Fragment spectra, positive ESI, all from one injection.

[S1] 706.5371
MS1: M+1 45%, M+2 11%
	706.5369  79 "C38H77NO8P+ precursor"
	650.8712  2
	184.0732  100 "C5H15NO4P+"
	125.0001  17 "C2H6O4P+"
	104.1072  3
	98.9845  12 "H4O4P+"
	86.0969  27 "C5H12N+"
	71.0736  8
	60.0815  5 "C3H10N+"
	52.0292  2
phosphatidylcholine; PC 30:0; C38H76NO8P; [M+H]+. Sum composition; the individual chains are not resolved. Retention 2.7 min. Collision energy 40.

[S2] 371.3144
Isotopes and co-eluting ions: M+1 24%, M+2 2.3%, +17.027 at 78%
	279.2638  13
	242.1846  13
	226.2034  14
	216.0227  85
	215.9966  36
	148.0688  29
	147.0653  100 "C6H11O4+"
	133.8390  13
	130.0583  30
	129.0547  77 "C6H9O3+"
	112.0478  12
	111.0444  28 "C6H7O2+"
	101.0603  24 "C5H9O2+"
	83.0496  11 "C5H7O+"
	71.0865  32 "C5H11+"
	59.0499  15 "C3H7O+"
	57.0707  21 "C4H9+"
	55.0551  27 "C4H7+"
Ion formula C22H43O4+; adduct and structure open. Estimated probability 0.99. Retention 2.7 min. Collision energy 40.

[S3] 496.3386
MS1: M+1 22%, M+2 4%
	496.3388  100 "C24H51NO7P+ precursor"
	478.3276  5
	226.1842  3
	186.9317  3
	184.0732  62 "C5H15NO4P+"
	160.8904  3
	157.0759  4
	124.9998  12 "C2H6O4P+"
	121.9659  3
	104.1074  41 "C5H14NO+"
	98.9845  8 "H4O4P+"
	86.0970  28 "C5H12N+"
	71.0735  10
	60.0815  8 "C3H10N+"
Level 3: LPC 16:0 | C24H50NO7P | [M+H]+. Retention 3.0 min. Collision energy 40.

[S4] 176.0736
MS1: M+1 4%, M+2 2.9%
	176.0733  34 "C7H14NO2S+ precursor"
	159.0475  100 "C7H11O2S+ (loss of NH3)"
	143.0855  11
	130.0684  23 "C6H12NS+ (loss of CH2O2)"
	116.0696  11
	113.0417  10 "C6H9S+ (loss of CH5NO2)"
	105.0004  15 "C3H5O2S+ (loss of C4H9N)"
	87.0267  52 "C4H7S+ (loss of C3H7NO2)"
	76.0219  17 "C2H6NS+ (loss of C5H8O2)"
	75.0961  9
	72.0814  81 "C4H10N+ (loss of C3H4O2S)"
	58.9957  51 "C2H3S+ (loss of C5H11NO2)"
	55.0550  10 "C4H7+ (loss of C3H7NO2S)"
C7H14NO2S+; most likely C7H13NO2S as [M+H]+. No structure assigned. Likely class: Carboxylic acids and derivatives. Estimated probability 0.97. Retention 3.4 min. Collision energy 40.
Ranked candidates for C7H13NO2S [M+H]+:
  2-propyl-1,3-thiazolidine-4-carboxylic acid, CCCC1NC(C(=O)O)CS1 0.42
  2-propan-2-yl-1,3-thiazolidine-4-carboxylic acid, CC(C)C1NC(C(=O)O)CS1 0.15
  something else 0.43

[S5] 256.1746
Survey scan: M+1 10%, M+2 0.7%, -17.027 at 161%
	239.1774  5
	239.1489  100 "C10H23O6+ (loss of NH3)"
	220.8084  11
	195.1223  5
	186.9341  3
	177.1116  11
	157.0739  4
	151.0962  4
	133.0859  58 "C6H13O3+ (*CCOCCOCCO)"
	89.0602  64 "C4H9O2+ (*CCOCCO)"
	61.8981  3
pentaethylene glycol, OCCOCCOCCOCCOCCO; C10H22O6, [M+NH4]+. No standard was run. Likely class: Organooxygen compounds. Estimated probability 0.90. Retention 3.4 min. Collision energy 40.
Ranked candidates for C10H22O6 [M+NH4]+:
  pentaethylene glycol, OCCOCCOCCOCCOCCO 0.90
  something else 0.10

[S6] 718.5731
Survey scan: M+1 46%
	718.5711  93 "C40H81NO7P+ precursor"
	709.5790  23
	628.3507  15
	437.4409  14
	408.9397  12
	270.7191  13
	184.0731  100 "C5H15NO4P+"
	157.0812  20
	133.8417  16
	125.0000  30 "C2H6O4P+"
	98.9845  16 "H4O4P+"
	86.0968  22 "C5H12N+"
	74.8846  12
Lipid: PC O-32:1 (C40H80NO7P, [M+H]+). Retention 2.8 min. Collision energy 40.

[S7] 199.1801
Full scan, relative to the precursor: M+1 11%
	199.1804  63 "C11H23N2O+ precursor"
	186.9289  5
	117.1013  4
	100.0762  23 "C5H10NO+ (loss of C6H13N)"
	83.0861  5 "C6H11+ (loss of C5H12N2O)"
	74.0971  100 "C4H12N+ (loss of C7H11NO)"
	72.0452  9 "C3H6NO+ (loss of C8H17N)"
	55.0551  7 "C4H7+ (loss of C7H16N2O)"
C11H23N2O+; most likely C11H22N2O as [M+H]+. No structure assigned. Likely class: Organic carbonic acids and derivatives. Estimated probability 0.96. Retention 3.0 min. Collision energy 40.
Ranked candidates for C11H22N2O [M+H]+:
  3-cyclohexyl-1,1-diethylurea, CCN(CC)C(=O)NC1CCCCC1 0.20
  something else 0.80

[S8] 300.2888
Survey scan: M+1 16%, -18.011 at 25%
	300.2891  61 "C18H38NO2+ precursor"
	283.2632  9 "C18H35O2+ (loss of NH3)"
	186.9395  5
	162.9419  6
	136.0554  5
	62.0607  100 "C2H8NO+"
	57.0708  11 "C4H9+"
Level 3: NAE 16:0 | C18H37NO2 | [M+H]+. Retention 2.7 min. Collision energy 40.

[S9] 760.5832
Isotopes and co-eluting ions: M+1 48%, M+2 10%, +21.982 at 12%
	760.5846  92 "C42H83NO8P+ precursor"
	709.0261  2
	689.9803  1
	651.0321  1
	353.4280  2
	316.3083  1
	226.1955  1
	186.9315  1
	184.0732  100 "C5H15NO4P+"
	125.0000  18 "C2H6O4P+"
	104.1074  2
	98.9845  14 "H4O4P+"
	86.0970  28 "C5H12N+"
	71.0736  9
	60.0815  5 "C3H10N+"
	56.0502  2
[M+H]+ of PC 34:1, C42H82NO8P (rule-based lipid annotation). Retention 2.5 min. Collision energy 40.

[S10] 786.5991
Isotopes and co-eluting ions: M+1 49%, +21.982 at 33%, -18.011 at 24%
	604.0635  2
	549.3333  2
	399.8163  2
	305.1695  2
	248.7880  2
	216.7655  16
	185.0764  4
	184.0732  100 "C5H15NO4P+"
	125.0000  15 "C2H6O4P+"
	104.1072  4 "C5H14NO+"
	98.9846  11 "H4O4P+"
	86.0969  25 "C5H12N+"
	73.0199  2
	71.0735  8
	60.0815  6 "C3H10N+"
[M+H]+ of PC 36:2, C44H84NO8P (rule-based lipid annotation). Sum composition; the individual chains are not resolved. Retention 2.7 min. Collision energy 40.

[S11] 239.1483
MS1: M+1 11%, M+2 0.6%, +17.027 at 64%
	239.1486  13 "C10H23O6+ precursor"
	195.1232  3
	177.1117  5 "C8H17O4+ (loss of C2H6O2)"
	151.0967  3
	133.0860  45 "C6H13O3+ (loss of C4H10O3)"
	130.0862  1
	107.0706  2
	89.0602  100 "C4H9O2+ (loss of C6H14O4)"
Ion formula C10H23O6+; adduct and structure open. Estimated probability 1.00. Retention 3.4 min. Collision energy 40.

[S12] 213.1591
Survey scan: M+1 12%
	213.1596  64 "C11H21N2O2+ precursor"
	184.0729  2
	131.0816  8 "C5H11N2O2+ (loss of C6H10)"
	114.0554  5 "C5H8NO2+ (loss of C6H13N)"
	88.0762  100 "C4H10NO+ (loss of C7H11NO)"
	83.0860  6 "C6H11+ (loss of C5H10N2O2)"
	70.0658  13 "C4H8N+ (loss of C7H13NO2)"
	70.0294  3
	55.0551  10 "C4H7+ (loss of C7H14N2O2)"
Ion formula C11H21N2O2+; adduct and structure open. Likely class: Oxazinanes. Estimated probability 1.00. Retention 3.1 min. Collision energy 40.

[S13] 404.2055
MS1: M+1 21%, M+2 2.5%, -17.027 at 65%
	387.1785  53
	377.7271  6
	267.1223  12
	216.0495  32
	216.0231  16
	147.0658  6 "C6H11O4+"
	121.0649  28 "C8H9O+"
	105.0703  100 "C8H9+"
	93.0704  15 "C7H9+"
	91.0548  6 "C7H7+"
	69.0343  13 "C4H5O+"
	60.9344  5
	54.0299  4
C22H30NO6+; most likely C22H26O6 as [M+NH4]+. No structure assigned. Estimated probability 0.95. Retention 2.8 min. Collision energy 40.
Ranked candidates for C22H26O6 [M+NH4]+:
  Cc1ccc(C2OC3COC(c4ccc(C)cc4)OC3C(C(O)CO)O2)cc1 0.47
  Cc1cccc(C2OC3COC(c4cccc(C)c4)OC3C(C(O)CO)O2)c1 0.06
  Cc1ccccc1C1OC2COC(c3ccccc3C)OC2C(C(O)CO)O1 0.05
  Cc1ccc(C2OCC(C3OC(c4ccc(C)cc4)OC3C(O)CO)O2)cc1 0.04
  something else 0.38

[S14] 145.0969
	101.8516  5
	93.9742  4
	88.0762  100 "C4H10NO+ (loss of C2H3NO)"
	70.0659  16 "C4H8N+ (loss of C2H5NO2)"
C6H13N2O2+; most likely C6H12N2O2 as [M+H]+. No structure assigned. Estimated probability 0.99. Retention 3.6 min. Collision energy 40.

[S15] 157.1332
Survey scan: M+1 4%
	157.1333  100 "C8H17N2O+ precursor"
	100.1125  9 "C6H14N+ (loss of C2H3NO)"
	97.0677  3
	83.0860  21 "C6H11+ (loss of C2H6N2O)"
	75.0559  67 "C2H7N2O+ (loss of C6H10)"
	58.0296  4 "C2H4NO+ (loss of C6H13N)"
	55.0549  23 "C4H7+ (loss of C4H10N2O)"
	51.9246  3
C8H17N2O+; most likely C8H16N2O as [M+H]+. No structure assigned. Estimated probability 0.94. Retention 3.4 min. Collision energy 40.
Ranked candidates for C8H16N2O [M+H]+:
  1-cyclohexyl-3-methylurea, CNC(=O)NC1CCCCC1 0.36
  something else 0.64

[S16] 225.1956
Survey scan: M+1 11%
	225.1960  100 "C13H25N2O+ precursor"
	218.8117  5
	218.7866  3
	143.1178  2 "C7H15N2O+ (*NC(=O)NC1CCCCC1)"
	108.0626  1
	100.1125  23 "C6H14N+ (*NC1CCCCC1)"
	83.0860  6 "C6H11+ (*C1CCCCC1)"
	61.0401  7
	61.0372  1
	55.0549  9 "C4H7+ (loss of C9H18N2O)"
Dicyclohexylurea, O=C(NC1CCCCC1)NC1CCCCC1; C13H24N2O, [M+H]+. No standard was run. Likely class: Organic carbonic acids and derivatives. Estimated probability 0.94. Retention 3.1 min. Collision energy 40.
Ranked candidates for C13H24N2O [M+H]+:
  Dicyclohexylurea, O=C(NC1CCCCC1)NC1CCCCC1 0.94
  something else 0.06

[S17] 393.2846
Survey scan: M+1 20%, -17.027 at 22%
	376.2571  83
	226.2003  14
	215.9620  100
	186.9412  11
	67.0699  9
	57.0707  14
No annotation. Retention 2.8 min. Collision energy 40.

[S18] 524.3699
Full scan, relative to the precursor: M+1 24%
	524.3680  84 "C26H55NO7P+ precursor"
	417.0250  8
	353.4347  10
	214.9919  13
	214.9662  100
	195.1756  8 "C13H23O+"
	184.0734  40 "C5H15NO4P+"
	165.1273  8 "C11H17O+"
	134.9158  7
	133.8431  10
	104.1076  42 "C5H14NO+"
	86.0969  25 "C5H12N+"
	82.9610  8
lysophosphatidylcholine; LPC 18:0; C26H54NO7P; [M+H]+. Retention 3.1 min. Collision energy 40.

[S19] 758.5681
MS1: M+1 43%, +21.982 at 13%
	758.5699  73 "C42H81NO8P+ precursor"
	709.0259  3
	507.1018  2
	206.9513  2
	184.0732  100 "C5H15NO4P+"
	124.9997  19 "C2H6O4P+"
	104.1074  4 "C5H14NO+"
	98.9848  12 "H4O4P+"
	86.0970  29 "C5H12N+"
	71.0736  11
	60.0815  6 "C3H10N+"
	59.9963  2
Lipid: PC 34:2 (C42H80NO8P, [M+H]+). Only the total of carbons and double bonds is known. Retention 2.6 min. Collision energy 40.

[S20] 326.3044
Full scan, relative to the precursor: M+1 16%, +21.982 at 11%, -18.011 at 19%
	326.3049  100 "C20H40NO2+ precursor"
	253.2110  6
	217.0176  36
	133.8430  6
	88.0761  69 "C4H10NO+"
	70.0658  9 "C4H8N+"
	57.0706  9 "C4H9+"
Ion formula C20H40NO2+; adduct and structure open. Estimated probability 1.00. Retention 2.7 min. Collision energy 40.
Ranked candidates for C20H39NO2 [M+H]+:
  1-morpholin-4-ylhexadecan-1-one, CCCCCCCCCCCCCCCC(=O)N1CCOCC1 0.14
  something else 0.86

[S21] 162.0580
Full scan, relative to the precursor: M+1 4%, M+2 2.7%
	162.0570  17 "C6H12NO2S+ precursor"
	157.0740  15
	145.0312  64
	116.0532  34 "C5H10NS+ (loss of CH2O2)"
	105.0006  14 "C3H5O2S+ (loss of C3H7N)"
	102.0885  12
	99.0268  24 "C5H7S+ (loss of CH5NO2)"
	86.9905  25 "C3H3OS+ (loss of C3H9NO)"
	73.0111  17 "C3H5S+ (loss of C3H7NO2)"
	70.0980  14
	58.9957  59 "C2H3S+ (loss of C4H9NO2)"
	58.0658  100 "C3H8N+ (loss of C3H4O2S)"
C6H12NO2S+; most likely C6H11NO2S as [M+H]+. No structure assigned. Estimated probability 0.97. Retention 3.6 min. Collision energy 40.
Ranked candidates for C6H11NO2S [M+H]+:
  CC1(C)NC(C(=O)O)CS1 0.29
  2-ethyl-1,3-thiazolidine-4-carboxylic acid, CCC1NC(C(=O)O)CS1 0.24
  6-methylthiomorpholine-3-carboxylic acid, CC1CNC(C(=O)O)CS1 0.04
  something else 0.43

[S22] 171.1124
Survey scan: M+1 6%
	171.1125  100 "C8H15N2O2+ precursor"
	133.8421  39
	89.0715  95 "C3H9N2O+ (loss of C5H6O)"
	72.0451  65 "C3H6NO+ (loss of C5H9NO)"
	55.0550  43 "C4H7+ (loss of C4H8N2O2)"
Ion formula C8H15N2O2+; adduct and structure open. Estimated probability 0.98. Retention 2.4 min. Collision energy 40.
Ranked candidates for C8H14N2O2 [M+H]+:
  2-methyl-5-propan-2-yl-2,5-dihydropyrazine-3,6-diol, CC1N=C(O)C(C(C)C)N=C1O 0.22
  2-cyclopropyl-N-[(4S)-1,2-oxazolidin-4-yl]acetamide, O=C(CC1CC1)NC1CNOC1 0.03
  something else 0.75

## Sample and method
Acquired on: Thermo Q Exactive Orbitrap
Run details: run type: medium control; material: DMEM with 10% fetal bovine serum; treatment: untreated; group: NT; chromatography: HILIC; SeQuant ZIC-pHILIC 5um polymer, 150x2.1mm
Dataset: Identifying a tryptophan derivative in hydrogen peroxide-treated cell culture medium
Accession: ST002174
